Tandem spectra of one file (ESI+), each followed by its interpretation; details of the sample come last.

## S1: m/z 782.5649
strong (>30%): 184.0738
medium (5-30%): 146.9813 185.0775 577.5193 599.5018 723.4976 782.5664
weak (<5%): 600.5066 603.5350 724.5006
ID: Ion formula C42H82NNaO8P+; adduct and structure open. Class: Glycerophospholipids. Confidence 0.97. Observed at 792 s.

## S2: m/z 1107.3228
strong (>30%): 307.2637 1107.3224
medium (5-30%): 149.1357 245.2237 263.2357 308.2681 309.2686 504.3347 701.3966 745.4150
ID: Unknown. Observed at 760 s.

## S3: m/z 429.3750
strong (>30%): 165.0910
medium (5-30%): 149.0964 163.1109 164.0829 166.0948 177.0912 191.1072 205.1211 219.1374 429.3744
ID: Fragments: 219.1374 C14H19O2+, 191.1072 C12H15O2+, 177.0912 C11H13O2+, 165.0910 C10H13O2+, 163.1109 C11H15O+, 149.0964 C10H13O+. Ion formula C29H49O2+; adduct and structure open. Class: Prenol lipids. Confidence 0.98. Observed at 793 s.
Structure candidates for C29H48O2 [M+H]+, most likely first: Cc1c(C)c2c(c(C)c1O)CCC(C)(C=CCC(C)CCCC(C)CCCC(C)C)O2 0.26; none of these 0.74

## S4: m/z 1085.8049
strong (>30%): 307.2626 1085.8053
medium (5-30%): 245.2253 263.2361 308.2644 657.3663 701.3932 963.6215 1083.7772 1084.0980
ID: No annotation. Observed at 774 s.

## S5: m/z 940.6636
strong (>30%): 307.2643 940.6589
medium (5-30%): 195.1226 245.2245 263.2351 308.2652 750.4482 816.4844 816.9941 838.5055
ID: No confident match or formula. Observed at 780 s.

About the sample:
Source given for the study: food metagenome
Acquired on: maXis
This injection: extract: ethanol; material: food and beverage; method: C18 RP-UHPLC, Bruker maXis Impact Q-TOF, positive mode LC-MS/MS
Study: Global Foodomics dataset 3500
